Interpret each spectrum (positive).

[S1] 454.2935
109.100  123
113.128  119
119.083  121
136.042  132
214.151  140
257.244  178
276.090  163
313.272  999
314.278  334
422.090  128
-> [M+H]+ of LPE 16:0, C21H44NO7P (rule-based lipid annotation). Retention time: 6.5 min.

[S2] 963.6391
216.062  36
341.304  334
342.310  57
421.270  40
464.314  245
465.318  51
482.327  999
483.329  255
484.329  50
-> The ion is C46H97N2O14P2+. Class: Glycerophospholipids. Confidence 0.95. Retention time: 7.2 min.

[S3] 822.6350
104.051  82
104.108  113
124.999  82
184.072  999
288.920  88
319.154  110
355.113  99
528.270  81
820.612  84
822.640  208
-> Level 3: PC O-40:5 | C48H88NO7P | [M+H]+. Retention time: 7.6 min.

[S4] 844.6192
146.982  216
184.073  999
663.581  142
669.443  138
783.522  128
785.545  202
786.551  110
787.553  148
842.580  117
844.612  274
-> The ion is C48H88NNaO7P+. Class: Glycerophospholipids. This ion alone may not settle the call. Confidence 0.91. Retention time: 8.7 min.

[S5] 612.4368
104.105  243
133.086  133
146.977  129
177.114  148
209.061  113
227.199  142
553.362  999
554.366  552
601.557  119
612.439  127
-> Unassigned. Retention time: 8.8 min.

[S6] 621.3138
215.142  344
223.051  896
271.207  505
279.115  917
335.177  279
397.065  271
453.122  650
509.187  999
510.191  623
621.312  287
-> Likely formula C33H50O7P2 ([M+H]+, ion C33H51O7P2+). Class: Benzene and substituted derivatives. Confidence 0.92. Retention time: 9.6 min.
Structure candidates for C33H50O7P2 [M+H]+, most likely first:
- CC(C)(C)c1ccc(OP2OCC3(CO2)COP(=O)(Oc2ccc(C(C)(C)C)cc2C(C)(C)C)OC3)c(C(C)(C)C)c1 (30%)
- CC(C)(C)c1ccc(OP2(=O)OCC3(CO2)COP(=O)(c2ccc(C(C)(C)C)cc2C(C)(C)C)OC3)c(C(C)(C)C)c1 (in silico) (4%)
- other (66%)

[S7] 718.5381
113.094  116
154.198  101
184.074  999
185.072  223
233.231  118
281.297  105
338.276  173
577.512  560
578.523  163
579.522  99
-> The ion is C39H77NO8P+. Class: Glycerophospholipids. Confidence 0.98. Retention time: 10.6 min.

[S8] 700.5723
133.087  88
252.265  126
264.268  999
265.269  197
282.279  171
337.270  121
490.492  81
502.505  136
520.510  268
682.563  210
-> Fragments are those of a hexosylceramide. Mass fits HexCer 18:1;O2/16:0, C40H77NO8, as [M+H]+. Retention time: 10.8 min.

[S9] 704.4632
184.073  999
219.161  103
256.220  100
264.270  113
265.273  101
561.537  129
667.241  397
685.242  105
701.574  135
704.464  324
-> Level 3: PC O-32:8 | C40H66NO7P | [M+H]+. Retention time: 11.1 min.

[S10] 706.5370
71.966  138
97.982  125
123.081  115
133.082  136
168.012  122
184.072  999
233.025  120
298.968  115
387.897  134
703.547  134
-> phosphatidylcholine; PC 30:0; C38H76NO8P; [M+H]+. Retention time: 11.2 min.

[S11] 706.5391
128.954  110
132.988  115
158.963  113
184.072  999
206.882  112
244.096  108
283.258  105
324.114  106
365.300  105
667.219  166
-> Fragments are those of a phosphatidylcholine. Mass fits PC 30:0, C38H76NO8P, as [M+H]+. Retention time: 11.3 min.

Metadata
Organism or sample type: Homo sapiens
Mass spectrometer: maXis
Method: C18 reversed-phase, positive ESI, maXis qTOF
Material: sputum
Study: Cross Sectional CF Sputum Samples
Tags: cystic fibrosis, sputum
